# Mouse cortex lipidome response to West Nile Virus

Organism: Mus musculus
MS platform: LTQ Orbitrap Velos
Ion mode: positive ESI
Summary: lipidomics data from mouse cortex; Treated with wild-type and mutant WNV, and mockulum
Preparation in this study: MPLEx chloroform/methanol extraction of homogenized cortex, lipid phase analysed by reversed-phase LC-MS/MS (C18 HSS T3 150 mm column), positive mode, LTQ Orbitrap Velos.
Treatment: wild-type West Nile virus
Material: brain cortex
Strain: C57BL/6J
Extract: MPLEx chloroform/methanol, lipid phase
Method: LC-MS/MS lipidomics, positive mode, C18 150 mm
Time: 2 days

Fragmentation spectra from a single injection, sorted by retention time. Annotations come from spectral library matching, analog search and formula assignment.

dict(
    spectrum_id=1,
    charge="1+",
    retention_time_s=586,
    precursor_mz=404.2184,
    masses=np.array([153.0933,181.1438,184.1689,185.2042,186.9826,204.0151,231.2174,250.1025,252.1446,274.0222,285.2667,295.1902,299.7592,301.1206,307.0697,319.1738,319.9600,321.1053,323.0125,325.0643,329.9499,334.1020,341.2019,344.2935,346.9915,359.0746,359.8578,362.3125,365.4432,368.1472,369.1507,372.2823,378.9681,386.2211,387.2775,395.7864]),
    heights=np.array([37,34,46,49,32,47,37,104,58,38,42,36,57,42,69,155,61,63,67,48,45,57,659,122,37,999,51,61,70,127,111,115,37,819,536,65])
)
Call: No annotation.

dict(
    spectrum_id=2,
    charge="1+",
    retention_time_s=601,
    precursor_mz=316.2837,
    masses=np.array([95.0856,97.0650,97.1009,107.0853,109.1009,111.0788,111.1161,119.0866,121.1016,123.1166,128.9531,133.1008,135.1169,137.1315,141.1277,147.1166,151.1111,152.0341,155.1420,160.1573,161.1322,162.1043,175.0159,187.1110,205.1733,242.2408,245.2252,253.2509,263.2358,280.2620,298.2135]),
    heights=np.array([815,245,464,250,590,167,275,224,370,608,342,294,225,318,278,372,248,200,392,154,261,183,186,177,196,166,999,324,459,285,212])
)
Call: Composition C18H38NO3+; not identified further. Confidence 1.00.
Annotated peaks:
- 95.0856 C7H11+
- 97.0650 C6H9O+
- 97.1009 C7H13+
- 107.0853 C8H11+
- 109.1009 C8H13+
- 111.1161 C8H15+
- 121.1016 C9H13+
- 123.1166 C9H15+
- 133.1008 C10H13+
- 135.1169 C10H15+
- 137.1315 C10H17+
- 141.1277 C9H17O+
- 147.1166 C11H15+
- 151.1111 C10H15O+
- 155.1420 C10H19O+
- 161.1322 C12H17+
- 245.2252 C18H29+
- 253.2509 C17H33O+
- 263.2358 C18H31O+
- 280.2620 C18H34NO+

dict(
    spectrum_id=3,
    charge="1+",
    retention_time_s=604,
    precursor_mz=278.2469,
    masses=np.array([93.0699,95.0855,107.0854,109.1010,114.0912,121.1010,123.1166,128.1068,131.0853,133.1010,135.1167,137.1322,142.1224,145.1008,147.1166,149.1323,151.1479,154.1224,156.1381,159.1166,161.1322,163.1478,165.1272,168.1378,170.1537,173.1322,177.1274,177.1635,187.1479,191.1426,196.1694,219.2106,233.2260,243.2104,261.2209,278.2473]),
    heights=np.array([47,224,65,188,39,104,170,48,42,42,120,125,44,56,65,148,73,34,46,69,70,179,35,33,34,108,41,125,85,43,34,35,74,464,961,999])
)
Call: Composition C18H32NO+; not identified further. Confidence 0.98.
Annotated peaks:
- 93.0699 C7H9+
- 95.0855 C7H11+
- 107.0854 C8H11+
- 109.1010 C8H13+
- 114.0912 C6H12NO+
- 121.1010 C9H13+
- 123.1166 C9H15+
- 128.1068 C7H14NO+
- 131.0853 C10H11+
- 133.1010 C10H13+
- 135.1167 C10H15+
- 137.1322 C10H17+
- 142.1224 C8H16NO+
- 145.1008 C11H13+
- 147.1166 C11H15+
- 149.1323 C11H17+
- 151.1479 C11H19+
- 156.1381 C9H18NO+
- 161.1322 C12H17+
- 163.1478 C12H19+
- 177.1274 C12H17O+
- 177.1635 C13H21+
- 191.1426 C13H19O+
- 233.2260 C17H29+
- 243.2104 C18H27+
- 261.2209 C18H29O+
- 278.2473 C18H32NO+ precursor

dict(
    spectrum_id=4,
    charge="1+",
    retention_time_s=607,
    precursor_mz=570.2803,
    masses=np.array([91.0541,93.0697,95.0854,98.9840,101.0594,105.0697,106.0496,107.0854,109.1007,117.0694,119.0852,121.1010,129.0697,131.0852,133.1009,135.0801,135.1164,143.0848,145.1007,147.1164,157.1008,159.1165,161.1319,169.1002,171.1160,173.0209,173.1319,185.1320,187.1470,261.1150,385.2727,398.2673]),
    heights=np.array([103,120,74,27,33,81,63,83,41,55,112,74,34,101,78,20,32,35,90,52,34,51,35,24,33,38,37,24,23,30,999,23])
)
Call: Lipid LPS 22:6 (C28H44NO9P, [M+H]+), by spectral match.
Annotated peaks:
- 91.0541 C7H7+
- 93.0697 C7H9+
- 95.0854 C7H11+
- 98.9840 H4O4P+
- 105.0697 C8H9+
- 106.0496 C3H8NO3+
- 107.0854 C8H11+
- 109.1007 C8H13+
- 117.0694 C9H9+
- 119.0852 C9H11+
- 121.1010 C9H13+
- 129.0697 C10H9+
- 131.0852 C10H11+
- 133.1009 C10H13+
- 135.0801 C9H11O+
- 135.1164 C10H15+
- 143.0848 C11H11+
- 145.1007 C11H13+
- 147.1164 C11H15+
- 157.1008 C12H13+
- 159.1165 C12H15+
- 161.1319 C12H17+
- 169.1002 C13H13+
- 171.1160 C13H15+
- 173.0209 C3H10O6P+
- 173.1319 C13H17+
- 185.1320 C14H17+
- 187.1470 C14H19+
- 385.2727 C25H37O3+

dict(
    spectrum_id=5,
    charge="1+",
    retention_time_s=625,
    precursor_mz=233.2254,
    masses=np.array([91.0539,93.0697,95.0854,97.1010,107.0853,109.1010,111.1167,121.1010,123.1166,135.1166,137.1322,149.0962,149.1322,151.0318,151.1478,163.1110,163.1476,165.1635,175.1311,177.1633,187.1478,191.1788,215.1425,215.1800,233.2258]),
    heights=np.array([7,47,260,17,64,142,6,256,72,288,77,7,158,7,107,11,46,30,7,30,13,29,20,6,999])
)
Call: Composition C17H29+; not identified further. Confidence 1.00.
Candidates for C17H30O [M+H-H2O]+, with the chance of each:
- heptadeca-7,9,12-trien-6-ol, CCCCC=CCC=CC=CC(O)CCCCC, p=0.15
- C=CCCCCCC(O)C=CC=CCCCCC (in silico), p=0.03
- none of these, p=0.82
Annotated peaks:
- 93.0697 C7H9+
- 95.0854 C7H11+
- 97.1010 C7H13+
- 107.0853 C8H11+
- 109.1010 C8H13+
- 121.1010 C9H13+
- 123.1166 C9H15+
- 135.1166 C10H15+
- 137.1322 C10H17+
- 149.1322 C11H17+
- 151.1478 C11H19+
- 163.1476 C12H19+
- 165.1635 C12H21+
- 177.1633 C13H21+
- 191.1788 C14H23+
- 233.2258 C17H29+ precursor

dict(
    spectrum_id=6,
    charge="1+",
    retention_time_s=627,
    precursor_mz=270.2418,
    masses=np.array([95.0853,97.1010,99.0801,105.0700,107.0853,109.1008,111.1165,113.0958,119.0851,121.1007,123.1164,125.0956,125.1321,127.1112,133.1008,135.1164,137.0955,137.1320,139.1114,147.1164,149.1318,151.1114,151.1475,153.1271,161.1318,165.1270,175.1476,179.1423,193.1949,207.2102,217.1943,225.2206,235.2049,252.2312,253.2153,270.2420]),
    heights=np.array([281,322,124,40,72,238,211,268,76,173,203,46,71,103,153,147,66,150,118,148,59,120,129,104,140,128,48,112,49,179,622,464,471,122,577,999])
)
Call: Composition C16H32NO2+; not identified further. Confidence 0.99.
Annotated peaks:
- 95.0853 C7H11+
- 97.1010 C7H13+
- 99.0801 C6H11O+
- 105.0700 C8H9+
- 107.0853 C8H11+
- 109.1008 C8H13+
- 111.1165 C8H15+
- 113.0958 C7H13O+
- 119.0851 C9H11+
- 121.1007 C9H13+
- 123.1164 C9H15+
- 125.0956 C8H13O+
- 125.1321 C9H17+
- 127.1112 C8H15O+
- 133.1008 C10H13+
- 135.1164 C10H15+
- 137.0955 C9H13O+
- 137.1320 C10H17+
- 139.1114 C9H15O+
- 147.1164 C11H15+
- 151.1475 C11H19+
- 153.1271 C10H17O+
- 175.1476 C13H19+
- 193.1949 C14H25+
- 207.2102 C15H27+
- 217.1943 C16H25+
- 225.2206 C15H29O+
- 235.2049 C16H27O+
- 252.2312 C16H30NO+
- 253.2153 C16H29O2+
- 270.2420 C16H32NO2+ precursor

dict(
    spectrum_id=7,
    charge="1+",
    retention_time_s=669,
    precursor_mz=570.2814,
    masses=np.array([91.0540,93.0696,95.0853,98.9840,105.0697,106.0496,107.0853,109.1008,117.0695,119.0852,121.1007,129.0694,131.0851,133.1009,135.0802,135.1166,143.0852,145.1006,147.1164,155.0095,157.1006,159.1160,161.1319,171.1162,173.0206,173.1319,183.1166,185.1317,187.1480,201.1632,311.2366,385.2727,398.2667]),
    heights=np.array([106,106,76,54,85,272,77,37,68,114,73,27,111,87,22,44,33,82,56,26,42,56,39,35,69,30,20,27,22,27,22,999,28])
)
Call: C28H44NO9P, seen as [M+H]+: LPS 22:6. Double-bond position and branching are not determined. Class: lysophosphatidylserine.
Annotated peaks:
- 91.0540 C7H7+
- 93.0696 C7H9+
- 95.0853 C7H11+
- 98.9840 H4O4P+
- 105.0697 C8H9+
- 106.0496 C3H8NO3+
- 107.0853 C8H11+
- 109.1008 C8H13+
- 117.0695 C9H9+
- 119.0852 C9H11+
- 121.1007 C9H13+
- 129.0694 C10H9+
- 131.0851 C10H11+
- 133.1009 C10H13+
- 135.0802 C9H11O+
- 135.1166 C10H15+
- 143.0852 C11H11+
- 145.1006 C11H13+
- 147.1164 C11H15+
- 155.0095 C3H8O5P+
- 157.1006 C12H13+
- 159.1160 C12H15+
- 161.1319 C12H17+
- 171.1162 C13H15+
- 173.0206 C3H10O6P+
- 173.1319 C13H17+
- 183.1166 C14H15+
- 185.1317 C14H17+
- 187.1480 C14H19+
- 201.1632 C15H21+
- 311.2366 C22H31O+
- 385.2727 C25H37O3+

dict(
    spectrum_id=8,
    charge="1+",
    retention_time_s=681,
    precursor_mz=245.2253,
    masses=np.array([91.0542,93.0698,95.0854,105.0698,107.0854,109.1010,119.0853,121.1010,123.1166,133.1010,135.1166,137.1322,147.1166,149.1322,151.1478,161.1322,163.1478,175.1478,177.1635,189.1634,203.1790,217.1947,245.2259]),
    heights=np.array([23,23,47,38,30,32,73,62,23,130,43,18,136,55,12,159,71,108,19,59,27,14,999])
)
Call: Composition C18H29+; not identified further. Confidence 1.00.
Annotated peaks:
- 91.0542 C7H7+
- 93.0698 C7H9+
- 95.0854 C7H11+
- 105.0698 C8H9+
- 107.0854 C8H11+
- 109.1010 C8H13+
- 119.0853 C9H11+
- 121.1010 C9H13+
- 123.1166 C9H15+
- 133.1010 C10H13+
- 135.1166 C10H15+
- 137.1322 C10H17+
- 147.1166 C11H15+
- 149.1322 C11H17+
- 151.1478 C11H19+
- 161.1322 C12H17+
- 163.1478 C12H19+
- 175.1478 C13H19+
- 177.1635 C13H21+
- 189.1634 C14H21+
- 203.1790 C15H23+
- 217.1947 C16H25+
- 245.2259 C18H29+ precursor

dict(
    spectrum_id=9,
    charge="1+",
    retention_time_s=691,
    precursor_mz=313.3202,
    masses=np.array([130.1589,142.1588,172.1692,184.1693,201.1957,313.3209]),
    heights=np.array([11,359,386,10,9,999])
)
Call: Ion C19H41N2O+, likely [M+H]+ of C19H40N2O; structure open. Likely class: Carboxylic acids and derivatives. Confidence 1.00.
Candidates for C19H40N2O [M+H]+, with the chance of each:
- CCCCCCCCNCCC(=O)NCCCCCCCC (in silico), p=0.10
- none of these, p=0.90
Annotated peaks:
- 142.1588 C9H20N+
- 172.1692 C10H22NO+
- 313.3209 C19H41N2O+ precursor

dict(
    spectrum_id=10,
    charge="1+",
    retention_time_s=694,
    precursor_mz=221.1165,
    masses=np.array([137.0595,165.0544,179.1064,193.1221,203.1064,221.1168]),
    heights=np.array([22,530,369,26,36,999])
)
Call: Composition C13H17O3+; not identified further. Confidence 1.00.
Annotated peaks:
- 137.0595 C8H9O2+
- 165.0544 C9H9O3+
- 179.1064 C11H15O2+
- 193.1221 C12H17O2+
- 203.1064 C13H15O2+
- 221.1168 C13H17O3+ precursor

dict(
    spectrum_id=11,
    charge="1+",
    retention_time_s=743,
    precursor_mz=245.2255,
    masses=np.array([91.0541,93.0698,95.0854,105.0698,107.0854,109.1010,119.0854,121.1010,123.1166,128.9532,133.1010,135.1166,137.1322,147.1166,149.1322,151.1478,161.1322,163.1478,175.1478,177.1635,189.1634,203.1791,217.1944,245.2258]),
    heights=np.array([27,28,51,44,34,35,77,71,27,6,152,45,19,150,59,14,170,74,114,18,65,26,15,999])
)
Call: Composition C18H29+; not identified further. Confidence 1.00.
Annotated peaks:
- 91.0541 C7H7+
- 93.0698 C7H9+
- 95.0854 C7H11+
- 105.0698 C8H9+
- 107.0854 C8H11+
- 109.1010 C8H13+
- 119.0854 C9H11+
- 121.1010 C9H13+
- 123.1166 C9H15+
- 133.1010 C10H13+
- 135.1166 C10H15+
- 137.1322 C10H17+
- 147.1166 C11H15+
- 149.1322 C11H17+
- 151.1478 C11H19+
- 161.1322 C12H17+
- 163.1478 C12H19+
- 175.1478 C13H19+
- 177.1635 C13H21+
- 189.1634 C14H21+
- 203.1791 C15H23+
- 217.1944 C16H25+
- 245.2258 C18H29+ precursor

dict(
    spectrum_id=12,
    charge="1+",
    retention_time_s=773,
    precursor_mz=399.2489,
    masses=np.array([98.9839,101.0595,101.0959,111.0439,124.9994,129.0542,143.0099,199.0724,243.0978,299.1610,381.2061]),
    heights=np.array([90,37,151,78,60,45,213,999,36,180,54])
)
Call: Level 3: C18H39O7P | [M+H]+ | Tri(butoxyethyl)phosphate or isomer | CCCCOCCOP(=O)(OCCOCCCC)OCCOCCCC.
Annotated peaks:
- 124.9994 C2H6O4P+
- 143.0099 C2H8O5P+
- 199.0724 C6H16O5P+
- 243.0978 C8H20O6P+
- 299.1610 C12H28O6P+
